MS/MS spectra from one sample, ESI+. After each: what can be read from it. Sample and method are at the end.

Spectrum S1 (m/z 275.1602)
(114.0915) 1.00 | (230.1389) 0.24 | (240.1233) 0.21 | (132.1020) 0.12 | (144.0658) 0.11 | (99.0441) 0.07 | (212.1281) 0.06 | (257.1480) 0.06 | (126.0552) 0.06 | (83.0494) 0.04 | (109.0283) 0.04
Likely formula C12H22N2O5 ([M+H]+, ion C12H23N2O5+). Estimated probability 0.88. Elutes at 2.7 min.
Peaks: 83.0494 C5H7O+ (loss of C7H16N2O4); 99.0441 C5H7O2+ (loss of C7H16N2O3); 109.0283 C6H5O2+ (loss of C6H18N2O3); 114.0915 C6H12NO+ (loss of C6H11NO4); 126.0552 C6H8NO2+ (loss of C6H15NO3); 132.1020 C6H14NO2+ (loss of C6H9NO3); 144.0658 C6H10NO3+ (loss of C6H13NO2); 212.1281 C11H18NO3+ (loss of CH5NO2); 230.1389 C11H20NO4+ (loss of CH3NO); 240.1233 C12H18NO4+ (loss of H2O + NH3)

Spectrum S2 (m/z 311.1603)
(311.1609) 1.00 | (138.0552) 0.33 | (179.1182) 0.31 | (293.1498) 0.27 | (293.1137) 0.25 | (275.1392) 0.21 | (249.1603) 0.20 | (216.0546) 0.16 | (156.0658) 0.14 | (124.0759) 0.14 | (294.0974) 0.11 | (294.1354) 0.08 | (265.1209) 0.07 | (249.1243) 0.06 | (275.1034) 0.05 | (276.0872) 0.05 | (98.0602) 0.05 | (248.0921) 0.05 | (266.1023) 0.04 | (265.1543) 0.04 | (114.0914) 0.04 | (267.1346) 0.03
Likely formula C15H22N2O5 ([M+H]+, ion C15H23N2O5+). Estimated probability 0.71. Elutes at 2.8 min.
Peaks: 98.0602 C5H8NO+; 114.0914 C6H12NO+ (loss of C9H11NO4); 124.0759 C7H10NO+ (loss of C8H13NO4); 138.0552 C7H8NO2+ (loss of C8H15NO3); 156.0658 C7H10NO3+ (loss of C8H13NO2); 179.1182 C10H15N2O+ (loss of C5H8O4); 248.0921 C13H14NO4+ (loss of C2H9NO); 249.1243 C13H17N2O3+ (loss of C2H6O2); 249.1603 C14H21N2O2+ (loss of CH2O3); 265.1543 C14H21N2O3+ (loss of CH2O2); 266.1023 C13H16NO5+ (loss of C2H7N); 267.1346 C13H19N2O4+ (loss of C2H4O); 275.1392 C15H19N2O3+ (loss of 2 H2O); 293.1498 C15H21N2O4+ (loss of H2O); 311.1609 precursor

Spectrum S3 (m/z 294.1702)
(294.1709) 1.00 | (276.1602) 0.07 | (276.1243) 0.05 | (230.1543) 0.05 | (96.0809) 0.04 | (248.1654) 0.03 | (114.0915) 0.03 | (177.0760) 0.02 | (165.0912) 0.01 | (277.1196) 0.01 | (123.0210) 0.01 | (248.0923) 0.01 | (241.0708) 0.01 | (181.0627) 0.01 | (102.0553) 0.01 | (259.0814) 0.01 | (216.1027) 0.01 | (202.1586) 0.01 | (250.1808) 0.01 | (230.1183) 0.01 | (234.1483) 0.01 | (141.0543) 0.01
Ion formula C16H24NO4+; adduct and structure open. Estimated probability 0.99. Elutes at 2.8 min.
Peaks: 96.0809 C6H10N+ (loss of C10H14O4); 102.0553 C4H8NO2+ (loss of C12H16O2); 114.0915 C6H12NO+ (loss of C10H12O3); 141.0543 C7H9O3+ (loss of C9H15NO); 165.0912 C10H13O2+ (loss of C6H11NO2); 202.1586 C14H20N+ (loss of C2H4O4); 216.1027 C13H14NO2+ (loss of C3H10O2); 230.1183 C14H16NO2+ (loss of C2H8O2); 230.1543 C15H20NO+ (loss of CH2O2 + H2O); 234.1483 C14H20NO2+ (loss of C2H4O2); 248.1654 C15H22NO2+ (loss of CH2O2); 250.1808 C15H24NO2+ (loss of CO2); 276.1602 C16H22NO3+ (loss of H2O); 294.1709 precursor

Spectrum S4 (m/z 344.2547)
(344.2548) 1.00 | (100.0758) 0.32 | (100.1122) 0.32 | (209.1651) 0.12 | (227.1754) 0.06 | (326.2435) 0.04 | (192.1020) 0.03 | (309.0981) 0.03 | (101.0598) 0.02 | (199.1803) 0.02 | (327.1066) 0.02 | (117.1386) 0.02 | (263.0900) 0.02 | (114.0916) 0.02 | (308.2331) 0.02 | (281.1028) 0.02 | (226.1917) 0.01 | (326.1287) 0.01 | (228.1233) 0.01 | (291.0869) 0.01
Likely formula C17H33N3O4 ([M+H]+, ion C17H34N3O4+). Estimated probability 0.97. Elutes at 2.8 min.
Peaks: 100.0758 C5H10NO+; 100.1122 C6H14N+; 101.0598 C5H9O2+; 114.0916 C6H12NO+; 117.1386 C6H17N2+; 199.1803 C11H23N2O+ (loss of C6H11NO3); 209.1651 C12H21N2O+ (loss of C5H13NO3); 226.1917 C12H24N3O+ (loss of C5H10O3); 227.1754 C12H23N2O2+ (loss of C5H11NO2); 228.1233 C11H18NO4+ (loss of C6H16N2); 308.2331 C17H30N3O2+ (loss of 2 H2O); 326.2435 C17H32N3O3+ (loss of H2O); 344.2548 precursor

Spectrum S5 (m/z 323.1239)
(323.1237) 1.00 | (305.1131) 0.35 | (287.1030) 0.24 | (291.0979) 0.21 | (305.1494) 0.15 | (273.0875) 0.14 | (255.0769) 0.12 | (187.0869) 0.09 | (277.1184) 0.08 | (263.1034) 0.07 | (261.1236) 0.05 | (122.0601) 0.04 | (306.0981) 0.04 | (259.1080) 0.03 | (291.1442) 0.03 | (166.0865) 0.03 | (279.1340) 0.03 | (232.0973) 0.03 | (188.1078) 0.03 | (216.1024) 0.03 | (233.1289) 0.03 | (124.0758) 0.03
Likely formula C15H18N2O6 ([M+H]+, ion C15H19N2O6+). Estimated probability 0.87. Elutes at 2.8 min.
Peaks: 122.0601 C7H8NO+; 124.0758 C7H10NO+ (loss of C8H9NO5); 166.0865 C9H12NO2+ (loss of C6H7NO4); 187.0869 C11H11N2O+ (loss of C4H8O5); 188.1078 C12H14NO+ (loss of C3H5NO5); 216.1024 C13H14NO2+ (loss of C2H5NO4); 232.0973 C13H14NO3+ (loss of C2H5NO3); 233.1289 C13H17N2O2+ (loss of C2H2O4); 255.0769 C14H11N2O3+ (loss of CH8O3); 259.1080 C14H15N2O3+ (loss of CH2O2 + H2O); 261.1236 C14H17N2O3+ (loss of CH2O3); 263.1034 C13H15N2O4+ (loss of C2H4O2); 273.0875 C14H13N2O4+ (loss of CH6O2); 277.1184 C14H17N2O4+ (loss of CH2O2); 279.1340 C14H19N2O4+ (loss of CO2); 287.1030 C15H15N2O4+ (loss of 2 H2O); 291.0979 C14H15N2O5+ (loss of CH4O); 305.1131 C15H17N2O5+ (loss of H2O); 306.0981 C15H16NO6+ (loss of NH3); 323.1237 precursor

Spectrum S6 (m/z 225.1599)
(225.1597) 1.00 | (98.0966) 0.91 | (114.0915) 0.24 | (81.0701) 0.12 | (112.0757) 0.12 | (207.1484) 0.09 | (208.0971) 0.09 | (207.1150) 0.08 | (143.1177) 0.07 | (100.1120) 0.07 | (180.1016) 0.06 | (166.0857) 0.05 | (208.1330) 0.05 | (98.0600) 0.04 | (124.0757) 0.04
Ion formula C12H21N2O2+; adduct and structure open. Estimated probability 0.97. Elutes at 2.8 min.
Peaks: 81.0701 C6H9+ (loss of C6H12N2O2); 98.0600 C5H8NO+ (loss of C7H13NO); 98.0966 C6H12N+ (loss of C6H9NO2); 100.1120 C6H14N+ (loss of C6H7NO2); 112.0757 C6H10NO+ (loss of C6H11NO); 114.0915 C6H12NO+ (loss of C6H9NO); 124.0757 C7H10NO+ (loss of C5H11NO); 143.1177 C7H15N2O+ (loss of C5H6O); 166.0857 C9H12NO2+ (loss of C3H9N); 180.1016 C10H14NO2+ (loss of C2H7N); 207.1484 C12H19N2O+ (loss of H2O); 208.1330 C12H18NO2+ (loss of NH3); 225.1597 precursor

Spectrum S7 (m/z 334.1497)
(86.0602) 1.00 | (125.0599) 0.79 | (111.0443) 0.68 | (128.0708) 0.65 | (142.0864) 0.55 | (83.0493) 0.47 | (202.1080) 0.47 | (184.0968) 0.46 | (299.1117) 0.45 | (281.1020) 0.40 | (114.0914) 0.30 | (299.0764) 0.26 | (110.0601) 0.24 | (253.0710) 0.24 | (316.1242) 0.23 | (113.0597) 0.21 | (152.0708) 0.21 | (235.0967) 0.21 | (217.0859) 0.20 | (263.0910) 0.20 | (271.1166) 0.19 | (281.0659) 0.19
Ion formula C14H24NO8+; adduct and structure open. Estimated probability 0.91. Elutes at 2.8 min.
Peaks: 83.0493 C5H7O+; 111.0443 C6H7O2+; 113.0597 C6H9O2+; 125.0599 C7H9O2+; 152.0708 C8H10NO2+ (loss of C6H14O6); 184.0968 C9H14NO3+ (loss of C5H10O5); 202.1080 C9H16NO4+ (loss of C5H8O4); 217.0859 C13H13O3+ (loss of CH11NO5); 235.0967 C13H15O4+ (loss of CH9NO4); 253.0710 C12H13O6+ (loss of C2H11NO2); 263.0910 C14H15O5+ (loss of H9NO3); 281.1020 C14H17O6+ (loss of 2 H2O + NH3)

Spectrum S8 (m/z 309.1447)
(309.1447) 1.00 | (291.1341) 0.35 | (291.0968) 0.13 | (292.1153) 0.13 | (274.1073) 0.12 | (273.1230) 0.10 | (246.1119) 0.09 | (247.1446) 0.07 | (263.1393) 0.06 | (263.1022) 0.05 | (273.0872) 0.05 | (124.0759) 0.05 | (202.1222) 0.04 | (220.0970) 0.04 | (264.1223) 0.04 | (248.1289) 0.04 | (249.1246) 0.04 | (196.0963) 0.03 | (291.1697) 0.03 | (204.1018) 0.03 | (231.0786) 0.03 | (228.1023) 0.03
Ion formula C15H21N2O5+; adduct and structure open. Estimated probability 0.99. Elutes at 2.8 min.
Peaks: 124.0759 C7H10NO+ (loss of C8H11NO4); 196.0963 C10H14NO3+ (loss of C5H7NO2); 202.1222 C13H16NO+ (loss of C2H5NO4); 204.1018 C12H14NO2+ (loss of C3H7NO3); 220.0970 C12H14NO3+ (loss of C3H7NO2); 228.1023 C14H14NO2+ (loss of CH7NO3); 246.1119 C14H16NO3+ (loss of CH5NO2); 247.1446 C14H19N2O2+ (loss of CH2O3); 248.1289 C14H18NO3+ (loss of CH3NO2); 249.1246 C13H17N2O3+ (loss of C2H4O2); 263.1022 C13H15N2O4+ (loss of C2H6O); 263.1393 C14H19N2O3+ (loss of CH2O2); 273.1230 C15H17N2O3+ (loss of 2 H2O); 274.1073 C15H16NO4+ (loss of H2O + NH3); 291.1341 C15H19N2O4+ (loss of H2O); 309.1447 precursor

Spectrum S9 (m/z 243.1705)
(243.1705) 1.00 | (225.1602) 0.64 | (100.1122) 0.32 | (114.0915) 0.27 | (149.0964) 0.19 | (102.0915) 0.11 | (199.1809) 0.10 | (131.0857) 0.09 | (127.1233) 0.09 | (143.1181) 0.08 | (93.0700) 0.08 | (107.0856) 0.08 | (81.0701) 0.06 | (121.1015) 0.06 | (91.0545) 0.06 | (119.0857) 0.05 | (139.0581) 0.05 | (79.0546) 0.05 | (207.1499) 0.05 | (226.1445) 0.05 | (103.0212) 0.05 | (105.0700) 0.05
Likely formula C12H22N2O3 ([M+H]+, ion C12H23N2O3+). Estimated probability 0.95. Elutes at 2.8 min.
Peaks: 79.0546 C6H7+ (loss of C6H16N2O3); 81.0701 C6H9+ (loss of C6H14N2O3); 91.0545 C7H7+ (loss of C5H16N2O3); 93.0700 C7H9+ (loss of C5H14N2O3); 100.1122 C6H14N+ (loss of C6H9NO3); 102.0915 C5H12NO+ (loss of C7H11NO2); 105.0700 C8H9+ (loss of C4H14N2O3); 107.0856 C8H11+ (loss of C4H12N2O3); 114.0915 C6H12NO+ (loss of C6H11NO2); 119.0857 C9H11+ (loss of C3H12N2O3); 121.1015 C9H13+ (loss of C3H10N2O3); 127.1233 C7H15N2+ (loss of C5H8O3); 131.0857 C10H11+ (loss of C2H12N2O3); 143.1181 C7H15N2O+ (loss of C5H8O2); 149.0964 C10H13O+ (loss of C2H10N2O2); 199.1809 C11H23N2O+ (loss of CO2); 207.1499 C12H19N2O+ (loss of 2 H2O); 225.1602 C12H21N2O2+ (loss of H2O); 226.1445 C12H20NO3+ (loss of NH3); 243.1705 precursor

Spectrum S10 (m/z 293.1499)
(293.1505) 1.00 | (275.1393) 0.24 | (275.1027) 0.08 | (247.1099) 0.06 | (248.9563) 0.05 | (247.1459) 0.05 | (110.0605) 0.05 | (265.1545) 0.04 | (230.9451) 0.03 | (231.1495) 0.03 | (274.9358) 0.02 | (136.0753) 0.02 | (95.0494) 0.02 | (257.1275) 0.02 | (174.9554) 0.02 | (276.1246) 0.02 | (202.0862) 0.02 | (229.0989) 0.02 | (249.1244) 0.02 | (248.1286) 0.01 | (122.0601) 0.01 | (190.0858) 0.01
Ion formula C15H21N2O4+; adduct and structure open. Estimated probability 0.99. Elutes at 2.9 min.
Peaks: 95.0494 C6H7O+ (loss of C9H14N2O3); 110.0605 C6H8NO+ (loss of C9H13NO3); 122.0601 C7H8NO+ (loss of C8H13NO3); 136.0753 C8H10NO+ (loss of C7H11NO3); 190.0858 C11H12NO2+ (loss of C4H9NO2); 202.0862 C12H12NO2+ (loss of C3H9NO2); 231.1495 C14H19N2O+ (loss of CH2O3); 248.1286 C14H18NO3+ (loss of CH3NO); 249.1244 C13H17N2O3+ (loss of C2H4O); 265.1545 C14H21N2O3+ (loss of CO); 275.1393 C15H19N2O3+ (loss of H2O); 293.1505 precursor

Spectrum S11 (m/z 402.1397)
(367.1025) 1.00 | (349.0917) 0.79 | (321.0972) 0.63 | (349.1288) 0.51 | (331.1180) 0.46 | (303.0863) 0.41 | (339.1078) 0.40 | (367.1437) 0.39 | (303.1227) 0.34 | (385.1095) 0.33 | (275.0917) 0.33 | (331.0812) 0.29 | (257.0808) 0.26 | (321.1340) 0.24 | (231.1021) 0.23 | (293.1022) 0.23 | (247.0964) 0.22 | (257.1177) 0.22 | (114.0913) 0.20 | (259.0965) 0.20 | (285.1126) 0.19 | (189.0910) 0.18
Ion formula C17H24NO10+; adduct and structure open. Estimated probability 0.99. Elutes at 2.9 min.
Peaks: 189.0910 C12H13O2+; 231.1021 C14H15O3+ (loss of C3H9NO7); 247.0964 C14H15O4+ (loss of C3H9NO6); 257.0808 C15H13O4+ (loss of C2H11NO6); 257.1177 C16H17O3+ (loss of CH7NO7); 259.0965 C15H15O4+ (loss of C2H9NO6); 275.0917 C15H15O5+ (loss of C2H9NO5); 293.1022 C15H17O6+ (loss of C2H7NO4); 303.0863 C16H15O6+ (loss of CH9NO4); 321.0972 C16H17O7+ (loss of CH7NO3); 331.0812 C17H15O7+ (loss of H9NO3); 339.1078 C16H19O8+ (loss of CH5NO2); 349.0917 C17H17O8+ (loss of 2 H2O + NH3); 367.1025 C17H19O9+ (loss of H2O + NH3)

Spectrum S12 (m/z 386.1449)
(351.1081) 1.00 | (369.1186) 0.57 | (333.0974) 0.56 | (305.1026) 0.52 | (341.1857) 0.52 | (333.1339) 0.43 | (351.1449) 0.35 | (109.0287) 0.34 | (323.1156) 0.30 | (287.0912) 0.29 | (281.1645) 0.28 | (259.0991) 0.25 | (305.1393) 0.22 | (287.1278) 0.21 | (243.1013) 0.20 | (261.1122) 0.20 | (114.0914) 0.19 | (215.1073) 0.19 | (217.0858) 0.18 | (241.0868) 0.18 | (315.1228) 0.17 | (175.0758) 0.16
Ion formula C17H24NO9+; adduct and structure open. Estimated probability 1.00. Elutes at 2.9 min.
Peaks: 109.0287 C6H5O2+; 175.0758 C11H11O2+; 215.1073 C14H15O2+ (loss of C3H9NO7); 217.0858 C13H13O3+ (loss of C4H11NO6); 241.0868 C15H13O3+ (loss of C2H11NO6); 243.1013 C15H15O3+ (loss of C2H9NO6); 261.1122 C15H17O4+ (loss of C2H7NO5); 287.0912 C16H15O5+ (loss of CH9NO4); 305.1026 C16H17O6+ (loss of CH7NO3); 333.0974 C17H17O7+ (loss of 2 H2O + NH3); 351.1081 C17H19O8+ (loss of H2O + NH3); 369.1186 C17H21O9+ (loss of NH3)

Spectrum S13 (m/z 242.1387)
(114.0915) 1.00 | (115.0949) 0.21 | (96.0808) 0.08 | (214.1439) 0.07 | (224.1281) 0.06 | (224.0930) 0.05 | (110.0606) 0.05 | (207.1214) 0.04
Ion formula C12H20NO4+; adduct and structure open. Estimated probability 1.00. Elutes at 2.9 min.
Peaks: 96.0808 C6H10N+ (loss of C6H10O4); 110.0606 C6H8NO+ (loss of C6H12O3); 114.0915 C6H12NO+ (loss of C6H8O3); 214.1439 C11H20NO3+ (loss of CO); 224.1281 C12H18NO3+ (loss of H2O)
Structure candidates, most likely first: 0.18 6-(5-carboxypentylamino)-6-oxohexanoic acid, O=C(O)CCCCCNC(=O)CCCCC(=O)O as [M+H-H2O]+; 0.05 6-(2,7-dioxoazepan-1-yl)hexanoic acid, O=C(O)CCCCCN1C(=O)CCCCC1=O as [M+H]+; 0.77 not listed

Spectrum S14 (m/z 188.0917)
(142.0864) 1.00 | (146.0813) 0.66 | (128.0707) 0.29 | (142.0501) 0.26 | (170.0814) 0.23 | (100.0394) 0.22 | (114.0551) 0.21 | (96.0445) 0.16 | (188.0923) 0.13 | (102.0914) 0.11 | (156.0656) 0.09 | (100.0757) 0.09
Likely formula C8H13NO4 ([M+H]+, ion C8H14NO4+). Estimated probability 0.94. Elutes at 2.9 min.
Peaks: 96.0445 C5H6NO+ (loss of C3H8O3); 100.0394 C4H6NO2+ (loss of C4H8O2); 100.0757 C5H10NO+ (loss of C3H4O3); 102.0914 C5H12NO+ (loss of C3H2O3); 114.0551 C5H8NO2+ (loss of C3H6O2); 128.0707 C6H10NO2+ (loss of C2H4O2); 142.0501 C6H8NO3+ (loss of C2H6O); 142.0864 C7H12NO2+ (loss of CH2O2); 146.0813 C6H12NO3+ (loss of C2H2O); 156.0656 C7H10NO3+ (loss of CH4O); 170.0814 C8H12NO3+ (loss of H2O); 188.0923 precursor

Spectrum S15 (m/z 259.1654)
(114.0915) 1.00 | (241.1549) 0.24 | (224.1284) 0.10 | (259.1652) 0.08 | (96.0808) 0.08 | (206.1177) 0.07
Ion formula C12H23N2O4+; adduct and structure open. Estimated probability 1.00. Elutes at 2.9 min.
Peaks: 96.0808 C6H10N+ (loss of C6H13NO4); 114.0915 C6H12NO+ (loss of C6H11NO3); 206.1177 C12H16NO2+ (loss of 2 H2O + NH3); 224.1284 C12H18NO3+ (loss of H2O + NH3); 241.1549 C12H21N2O3+ (loss of H2O); 259.1652 precursor

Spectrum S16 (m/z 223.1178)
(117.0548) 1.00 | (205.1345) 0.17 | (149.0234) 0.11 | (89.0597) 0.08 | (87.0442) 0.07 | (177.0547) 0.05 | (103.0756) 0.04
Likely formula C9H18O6 ([M+H]+, ion C9H19O6+). Estimated probability 0.98. Elutes at 3.0 min.
Peaks: 87.0442 C4H7O2+ (loss of C5H12O4); 89.0597 C4H9O2+ (loss of C5H10O4); 103.0756 C5H11O2+ (loss of C4H8O4); 117.0548 C5H9O3+ (loss of C4H10O3)

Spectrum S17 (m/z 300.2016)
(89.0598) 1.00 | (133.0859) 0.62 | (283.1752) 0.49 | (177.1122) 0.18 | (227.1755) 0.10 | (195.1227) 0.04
[M+NH4]+ of C12H26O7: Hexaethylene glycol, OCCOCCOCCOCCOCCOCCO. Estimated probability 0.94. Elutes at 3.0 min.
Peaks: 89.0598 C4H9O2+ (piece *CCOCCO); 133.0859 C6H13O3+ (piece *CCOCCOCCO); 195.1227 C8H19O5+ (piece *OCCOCCOCCOCCO); 283.1752 C12H27O7+ (loss of NH3)
Structure candidates for C12H26O7 [M+NH4]+, most likely first: 0.94 Hexaethylene glycol, OCCOCCOCCOCCOCCOCCO; 0.06 not listed

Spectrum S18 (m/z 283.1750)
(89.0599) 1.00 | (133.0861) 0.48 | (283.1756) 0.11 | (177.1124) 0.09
Putatively Hexaethylene glycol (C12H26O7, [M+H]+): OCCOCCOCCOCCOCCOCCO May be an in-source fragment of S17. Elutes at 3.0 min.
Peaks: 89.0599 C4H9O2+ (piece *CCOCCO); 133.0861 C6H13O3+ (piece *CCOCCOCCO); 177.1124 C8H17O4+ (piece *CCOCCOCCOCCO); 283.1756 precursor

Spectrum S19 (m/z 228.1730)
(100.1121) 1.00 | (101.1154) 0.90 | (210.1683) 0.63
No confident match or formula. Elutes at 3.0 min.

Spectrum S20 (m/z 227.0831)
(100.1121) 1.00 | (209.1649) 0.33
No confident match or formula. Elutes at 3.0 min.

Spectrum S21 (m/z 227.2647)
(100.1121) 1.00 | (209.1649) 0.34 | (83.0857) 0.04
Not annotated. Elutes at 3.0 min.

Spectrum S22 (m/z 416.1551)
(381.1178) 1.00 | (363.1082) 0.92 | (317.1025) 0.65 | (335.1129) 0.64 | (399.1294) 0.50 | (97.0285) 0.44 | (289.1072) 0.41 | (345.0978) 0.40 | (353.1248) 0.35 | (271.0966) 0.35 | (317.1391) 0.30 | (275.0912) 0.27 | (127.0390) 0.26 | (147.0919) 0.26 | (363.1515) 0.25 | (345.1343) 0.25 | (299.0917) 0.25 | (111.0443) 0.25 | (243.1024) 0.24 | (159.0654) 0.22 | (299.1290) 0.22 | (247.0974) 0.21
Likely formula C18H22O10 ([M+NH4]+, ion C18H26NO10+). Estimated probability 0.95. Elutes at 3.0 min.
Peaks: 97.0285 C5H5O2+; 111.0443 C6H7O2+; 127.0390 C6H7O3+; 159.0654 C7H11O4+; 243.1024 C15H15O3+ (loss of C3H11NO7); 247.0974 C14H15O4+ (loss of C4H11NO6); 271.0966 C16H15O4+ (loss of C2H11NO6); 275.0912 C15H15O5+ (loss of C3H11NO5); 289.1072 C16H17O5+ (loss of C2H9NO5); 299.0917 C17H15O5+ (loss of CH11NO5); 317.1025 C17H17O6+ (loss of CH9NO4); 335.1129 C17H19O7+ (loss of CH7NO3); 345.0978 C18H17O7+ (loss of H9NO3); 363.1082 C18H19O8+ (loss of 2 H2O + NH3); 381.1178 C18H21O9+ (loss of H2O + NH3); 399.1294 C18H23O10+ (loss of NH3)

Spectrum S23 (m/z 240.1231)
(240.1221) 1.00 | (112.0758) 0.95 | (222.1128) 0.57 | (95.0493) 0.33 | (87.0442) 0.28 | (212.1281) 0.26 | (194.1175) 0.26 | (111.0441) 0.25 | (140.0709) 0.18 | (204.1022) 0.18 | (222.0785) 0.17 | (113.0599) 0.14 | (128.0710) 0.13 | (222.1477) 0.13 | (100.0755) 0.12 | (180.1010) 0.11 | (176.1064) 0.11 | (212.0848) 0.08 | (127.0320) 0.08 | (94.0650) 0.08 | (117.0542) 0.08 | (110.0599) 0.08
Ion formula C12H18NO4+; adduct and structure open. Estimated probability 0.99. Elutes at 3.1 min.
Peaks: 87.0442 C4H7O2+ (loss of C8H11NO2); 94.0650 C6H8N+ (loss of C6H10O4); 95.0493 C6H7O+ (loss of C6H11NO3); 100.0755 C5H10NO+ (loss of C7H8O3); 110.0599 C6H8NO+ (loss of C6H10O3); 111.0441 C6H7O2+ (loss of C6H11NO2); 112.0758 C6H10NO+ (loss of C6H8O3); 113.0599 C6H9O2+ (loss of C6H9NO2); 117.0542 C5H9O3+ (loss of C7H9NO); 128.0710 C6H10NO2+ (loss of C6H8O2); 140.0709 C7H10NO2+ (loss of C5H8O2); 176.1064 C11H14NO+ (loss of CH2O2 + H2O); 194.1175 C11H16NO2+ (loss of CH2O2); 204.1022 C12H14NO2+ (loss of 2 H2O); 212.1281 C11H18NO3+ (loss of CO); 222.1128 C12H16NO3+ (loss of H2O); 240.1221 precursor

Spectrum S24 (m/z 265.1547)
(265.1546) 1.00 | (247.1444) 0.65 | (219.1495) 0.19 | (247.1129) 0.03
Likely formula C14H20N2O3 ([M+H]+, ion C14H21N2O3+). Estimated probability 0.95. Elutes at 3.1 min.
Peaks: 219.1495 C13H19N2O+ (loss of CH2O2); 247.1444 C14H19N2O2+ (loss of H2O); 265.1546 precursor

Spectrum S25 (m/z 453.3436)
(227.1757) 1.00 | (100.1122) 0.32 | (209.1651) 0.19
Ion formula C24H45N4O4+; adduct and structure open. Estimated probability 0.91. Elutes at 3.1 min.
Peaks: 100.1122 C6H14N+; 209.1651 C12H21N2O+; 227.1757 C12H23N2O2+

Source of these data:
Source given for the study: environmental samples
MS platform: Q Exactive
Sample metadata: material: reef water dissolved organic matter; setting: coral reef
Dataset: Moorea2021 Diel PearlJam Recharge
